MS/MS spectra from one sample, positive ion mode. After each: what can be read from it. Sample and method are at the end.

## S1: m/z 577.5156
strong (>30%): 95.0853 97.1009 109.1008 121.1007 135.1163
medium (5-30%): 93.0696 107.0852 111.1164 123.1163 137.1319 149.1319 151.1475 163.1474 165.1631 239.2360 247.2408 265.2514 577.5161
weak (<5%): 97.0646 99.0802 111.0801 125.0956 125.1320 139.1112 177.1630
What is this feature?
Ion formula C37H69O4+; adduct and structure open. Class: Glycerolipids. Confidence 1.00. Retention 58.5 min.
Fragment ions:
577.5161 precursor
265.2514 C18H33O+
247.2408 C18H31+
239.2360 C16H31O+
165.1631 C12H21+
163.1474 C12H19+
151.1475 C11H19+
149.1319 C11H17+
137.1319 C10H17+
135.1163 C10H15+
123.1163 C9H15+
121.1007 C9H13+
111.1164 C8H15+
111.0801 C7H11O+
109.1008 C8H13+
107.0852 C8H11+
97.1009 C7H13+
95.0853 C7H11+
93.0696 C7H9+

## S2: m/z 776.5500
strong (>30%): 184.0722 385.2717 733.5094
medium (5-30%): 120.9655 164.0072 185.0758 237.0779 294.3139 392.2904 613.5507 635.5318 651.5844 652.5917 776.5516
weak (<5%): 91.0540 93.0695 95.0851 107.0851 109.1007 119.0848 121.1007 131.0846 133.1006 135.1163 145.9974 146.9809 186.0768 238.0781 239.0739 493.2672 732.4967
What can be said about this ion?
Ion formula C45H79NO7P+; adduct and structure open. Class: Glycerophospholipids. Confidence 0.99. Retention 57.8 min.
Fragment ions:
776.5516 precursor
732.4967 C42H71NO7P+ (loss of C3H8)
613.5507 C41H73O3+ (loss of C4H6NO4P)
392.2904 C20H43NO4P+
294.3139 C20H40N+
237.0779 C15H11NO2+•
184.0722 C5H15NO4P+

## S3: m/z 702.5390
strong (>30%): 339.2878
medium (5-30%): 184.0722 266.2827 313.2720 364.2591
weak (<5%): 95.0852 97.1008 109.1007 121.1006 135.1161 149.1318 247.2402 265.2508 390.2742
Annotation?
C39H77NO7P+; most likely C39H76NO7P as [M+H]+. No structure assigned. Class: Glycerophospholipids. Confidence 0.98. Retention 57.7 min.
Fragment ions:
364.2591 C18H39NO4P+
339.2878 C21H39O3+
313.2720 C19H37O3+
266.2827 C18H36N+
184.0722 C5H15NO4P+
135.1161 C10H15+
95.0852 C7H11+

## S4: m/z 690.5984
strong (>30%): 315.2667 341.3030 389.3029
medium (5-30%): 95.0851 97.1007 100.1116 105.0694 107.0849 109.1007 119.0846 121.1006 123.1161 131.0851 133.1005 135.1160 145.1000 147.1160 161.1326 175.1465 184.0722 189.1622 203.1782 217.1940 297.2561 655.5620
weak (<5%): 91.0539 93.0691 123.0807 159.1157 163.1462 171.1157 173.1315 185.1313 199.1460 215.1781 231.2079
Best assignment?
Lipid: DG 18:0_22:4 (C43H76O5, [M+NH4]+). Double-bond positions are not determined. Retention 61.0 min.
Fragment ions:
655.5620 C43H75O4+ (loss of H2O + NH3)
389.3029 C25H41O3+
341.3030 C21H41O3+
315.2667 C22H35O+
297.2561 C22H33+
217.1940 C16H25+
203.1782 C15H23+
189.1622 C14H21+
185.1313 C14H17+
175.1465 C13H19+
171.1157 C13H15+
161.1326 C12H17+
147.1160 C11H15+
145.1000 C11H13+
135.1160 C10H15+
133.1005 C10H13+
131.0851 C10H11+
123.1161 C9H15+
121.1006 C9H13+
119.0846 C9H11+
109.1007 C8H13+
107.0849 C8H11+
105.0694 C8H9+
100.1116 C6H14N+
97.1007 C7H13+
95.0851 C7H11+
93.0691 C7H9+
91.0539 C7H7+

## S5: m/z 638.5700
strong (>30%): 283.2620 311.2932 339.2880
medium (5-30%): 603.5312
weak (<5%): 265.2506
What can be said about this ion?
Head-group and chain ions give diacylglycerol: DG 18:1_18:1, C39H72O5, [M+NH4]+. Chain lengths come from the fragments; sn-positions and double-bond positions are open. Retention 58.8 min.
Fragment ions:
603.5312 C39H71O4+ (loss of H2O + NH3)
339.2880 C21H39O3+
311.2932 C20H39O2+
283.2620 C18H35O2+

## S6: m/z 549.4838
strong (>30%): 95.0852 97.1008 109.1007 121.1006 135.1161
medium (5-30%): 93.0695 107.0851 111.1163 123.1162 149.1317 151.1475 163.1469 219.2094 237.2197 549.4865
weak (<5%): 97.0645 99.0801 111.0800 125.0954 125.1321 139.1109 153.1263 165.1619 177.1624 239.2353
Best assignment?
Ion formula C35H65O4+; adduct and structure open. Class: Glycerolipids. Confidence 0.99. Retention 60.9 min.
Fragment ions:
549.4865 precursor
237.2197 C16H29O+
219.2094 C16H27+
163.1469 C12H19+
151.1475 C11H19+
149.1317 C11H17+
135.1161 C10H15+
123.1162 C9H15+
121.1006 C9H13+
111.1163 C8H15+
109.1007 C8H13+
107.0851 C8H11+
97.1008 C7H13+
95.0852 C7H11+
93.0695 C7H9+

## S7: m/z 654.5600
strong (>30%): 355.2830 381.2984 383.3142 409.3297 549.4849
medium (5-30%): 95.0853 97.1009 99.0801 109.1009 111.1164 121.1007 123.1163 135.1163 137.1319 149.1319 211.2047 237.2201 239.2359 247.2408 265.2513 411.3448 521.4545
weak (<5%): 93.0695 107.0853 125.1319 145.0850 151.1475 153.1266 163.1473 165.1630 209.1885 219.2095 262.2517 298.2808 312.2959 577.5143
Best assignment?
Lipid: TG 36:1 (C39H72O6, [M+NH4]+). Sum composition; the individual chains are not resolved. Retention 60.7 min.
Fragment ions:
549.4849 C35H65O4+ (loss of C4H11NO2)
521.4545 C33H61O4+ (loss of C6H15NO2)
411.3448 C25H47O4+
409.3297 C25H45O4+
383.3142 C23H43O4+
381.2984 C23H41O4+
355.2830 C21H39O4+
265.2513 C18H33O+
247.2408 C18H31+
239.2359 C16H31O+
237.2201 C16H29O+
219.2095 C16H27+
211.2047 C14H27O+
149.1319 C11H17+
137.1319 C10H17+
135.1163 C10H15+
123.1163 C9H15+
121.1007 C9H13+
111.1164 C8H15+
109.1009 C8H13+
99.0801 C6H11O+
97.1009 C7H13+
95.0853 C7H11+
93.0695 C7H9+

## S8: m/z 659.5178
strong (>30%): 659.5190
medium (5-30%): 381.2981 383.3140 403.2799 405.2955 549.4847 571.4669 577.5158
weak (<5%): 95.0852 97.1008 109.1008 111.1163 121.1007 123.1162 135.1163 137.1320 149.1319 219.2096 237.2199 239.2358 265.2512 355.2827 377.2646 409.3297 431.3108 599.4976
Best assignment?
C39H72NaO6+; most likely C39H72O6 as [M+Na]+. No structure assigned. Class: Glycerolipids. Confidence 0.99. Retention 60.9 min.
Fragment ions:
659.5190 precursor
599.4976 C37H68NaO4+ (loss of C2H4O2)
431.3108 C25H44NaO4+
409.3297 C25H45O4+
405.2955 C23H42NaO4+
403.2799 C23H40NaO4+
383.3140 C23H43O4+
381.2981 C23H41O4+
377.2646 C21H38NaO4+
355.2827 C21H39O4+
265.2512 C18H33O+
239.2358 C16H31O+
237.2199 C16H29O+
137.1320 C10H17+
135.1163 C10H15+
123.1162 C9H15+
121.1007 C9H13+
111.1163 C8H15+
109.1008 C8H13+
97.1008 C7H13+
95.0852 C7H11+

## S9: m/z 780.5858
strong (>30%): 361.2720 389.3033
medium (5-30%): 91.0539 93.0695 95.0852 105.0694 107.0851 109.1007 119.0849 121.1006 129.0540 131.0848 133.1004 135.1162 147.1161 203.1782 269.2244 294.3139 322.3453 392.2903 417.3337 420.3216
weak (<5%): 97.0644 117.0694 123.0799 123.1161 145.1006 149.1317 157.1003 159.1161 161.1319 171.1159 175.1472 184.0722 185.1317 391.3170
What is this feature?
Ion formula C45H83NO7P+; adduct and structure open. Class: Glycerophospholipids. Confidence 1.00. Retention 59.7 min.
Fragment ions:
420.3216 C22H47NO4P+
417.3337 C27H45O3+
392.2903 C20H43NO4P+
389.3033 C25H41O3+
361.2720 C23H37O3+
322.3453 C22H44N+
294.3139 C20H40N+
269.2244 C20H29+
203.1782 C15H23+
147.1161 C11H15+
145.1006 C11H13+
135.1162 C10H15+
133.1004 C10H13+
131.0848 C10H11+
129.0540 C6H9O3+
121.1006 C9H13+
119.0849 C9H11+
109.1007 C8H13+
107.0851 C8H11+
105.0694 C8H9+
95.0852 C7H11+
93.0695 C7H9+
91.0539 C7H7+

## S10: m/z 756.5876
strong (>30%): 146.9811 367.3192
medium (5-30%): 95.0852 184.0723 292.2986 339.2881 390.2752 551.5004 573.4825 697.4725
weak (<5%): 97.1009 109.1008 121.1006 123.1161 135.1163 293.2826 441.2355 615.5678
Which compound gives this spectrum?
Ion formula C43H83NO7P+; adduct and structure open. Class: Glycerophospholipids. Confidence 0.99. Retention 58.7 min.
Fragment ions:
573.4825 C37H65O4+ (loss of C6H18NO3P)
551.5004 C35H67O4+
390.2752 C20H41NO4P+
367.3192 C23H43O3+
339.2881 C21H39O3+
292.2986 C20H38N+
184.0723 C5H15NO4P+
109.1008 C8H13+
95.0852 C7H11+

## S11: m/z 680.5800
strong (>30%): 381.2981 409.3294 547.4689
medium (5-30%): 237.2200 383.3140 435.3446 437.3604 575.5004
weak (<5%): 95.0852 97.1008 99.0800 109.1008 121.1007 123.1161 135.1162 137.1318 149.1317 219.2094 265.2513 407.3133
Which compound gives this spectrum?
triacylglycerol; TG 38:2; C41H74O6; [M+NH4]+. Sum composition; the individual chains are not resolved. Retention 61.0 min.
Fragment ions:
575.5004 C37H67O4+ (loss of C4H11NO2)
547.4689 C35H63O4+ (loss of C6H15NO2)
437.3604 C27H49O4+
435.3446 C27H47O4+
409.3294 C25H45O4+
383.3140 C23H43O4+
381.2981 C23H41O4+
265.2513 C18H33O+
237.2200 C16H29O+
135.1162 C10H15+

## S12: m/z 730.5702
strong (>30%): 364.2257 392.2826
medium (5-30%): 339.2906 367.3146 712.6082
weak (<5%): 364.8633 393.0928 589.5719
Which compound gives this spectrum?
Ion formula C41H81NO7P+; adduct and structure open. Confidence 0.92. Retention 59.5 min.
Fragment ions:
339.2906 C24H37N+•

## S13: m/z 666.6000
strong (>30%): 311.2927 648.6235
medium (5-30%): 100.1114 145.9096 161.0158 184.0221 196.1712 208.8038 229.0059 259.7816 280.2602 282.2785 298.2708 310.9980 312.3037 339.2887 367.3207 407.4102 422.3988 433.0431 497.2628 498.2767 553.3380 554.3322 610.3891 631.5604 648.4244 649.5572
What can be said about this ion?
Ion formula C41H80NO5+; adduct and structure open. Confidence 0.99. Retention 61.7 min.
Fragment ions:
631.5604 C41H75O4+ (loss of H2O + NH3)
422.3988 C27H52NO2+
367.3207 C23H43O3+
339.2887 C21H39O3+
311.2927 C20H39O2+
282.2785 C18H36NO+

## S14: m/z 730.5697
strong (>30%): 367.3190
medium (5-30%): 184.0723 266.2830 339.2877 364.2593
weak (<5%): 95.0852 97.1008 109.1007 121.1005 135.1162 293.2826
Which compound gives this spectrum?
Ion formula C41H81NO7P+; adduct and structure open. Class: Glycerophospholipids. Confidence 0.99. Retention 58.4 min.
Fragment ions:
367.3190 C23H43O3+
364.2593 C18H39NO4P+
339.2877 C21H39O3+
266.2830 C18H36N+
184.0723 C5H15NO4P+

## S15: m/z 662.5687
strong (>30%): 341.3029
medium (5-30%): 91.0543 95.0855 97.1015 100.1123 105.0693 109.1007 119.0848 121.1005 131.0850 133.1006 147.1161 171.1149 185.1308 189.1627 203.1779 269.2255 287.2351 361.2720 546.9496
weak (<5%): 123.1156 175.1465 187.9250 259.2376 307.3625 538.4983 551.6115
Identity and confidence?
Ion formula C41H76NO5+; adduct and structure open. Class: Glycerolipids. Confidence 1.00. Retention 58.8 min.
Fragment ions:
361.2720 C23H37O3+
341.3029 C21H41O3+
287.2351 C20H31O+
269.2255 C20H29+
203.1779 C15H23+
189.1627 C14H21+
185.1308 C14H17+
175.1465 C13H19+
147.1161 C11H15+
133.1006 C10H13+
131.0850 C10H11+
123.1156 C9H15+
121.1005 C9H13+
119.0848 C9H11+
109.1007 C8H13+
105.0693 C8H9+
97.1015 C7H13+
95.0855 C7H11+
91.0543 C7H7+

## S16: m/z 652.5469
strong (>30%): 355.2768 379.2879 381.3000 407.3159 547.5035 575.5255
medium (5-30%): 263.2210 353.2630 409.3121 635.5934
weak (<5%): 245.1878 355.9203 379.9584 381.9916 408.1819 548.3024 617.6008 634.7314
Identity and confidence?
Ion formula C39H74NO6+; adduct and structure open. Confidence 1.00. Retention 58.5 min.
Fragment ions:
575.5255 C37H69NO3+•
547.5035 C36H67O3+ (loss of C3H7NO3)
407.3159 C25H43O4+
381.3000 C23H41O4+
263.2210 C14H31O4+

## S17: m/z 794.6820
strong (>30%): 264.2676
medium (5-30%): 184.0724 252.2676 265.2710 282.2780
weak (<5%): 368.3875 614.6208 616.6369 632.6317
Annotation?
C48H92NO7+; most likely C48H93NO8 as [M+H-H2O]+. No structure assigned. Class: Sphingolipids. Confidence 0.99. Retention 61.7 min.
Fragment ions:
616.6369 C42H82NO+ (loss of C6H10O6)
282.2780 C18H36NO+
264.2676 C18H34N+
252.2676 C17H34N+

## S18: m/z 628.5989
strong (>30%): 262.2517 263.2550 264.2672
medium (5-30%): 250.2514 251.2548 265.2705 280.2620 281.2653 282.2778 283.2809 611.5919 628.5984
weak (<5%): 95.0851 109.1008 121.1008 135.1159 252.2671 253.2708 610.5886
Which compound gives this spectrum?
[M+H-H2O]+ of Cer 42:3;O2, C42H79NO3 (rule-based lipid annotation). Retention 60.0 min.
Fragment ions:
628.5984 precursor
610.5886 C42H76NO+ (loss of H2O)
282.2778 C18H36NO+
280.2620 C18H34NO+
264.2672 C18H34N+
262.2517 C18H32N+
250.2514 C17H32N+
95.0851 C7H11+

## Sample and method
Organism: Mus musculus
Instrument: LTQ Orbitrap Velos
Preparation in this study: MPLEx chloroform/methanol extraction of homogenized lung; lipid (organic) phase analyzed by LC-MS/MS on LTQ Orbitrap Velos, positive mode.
Method: lipidomics LC-MS/MS positive mode, LTQ Orbitrap Velos
Time: 4 days
Material: lung
Treatment: mock infection (PBS)
Data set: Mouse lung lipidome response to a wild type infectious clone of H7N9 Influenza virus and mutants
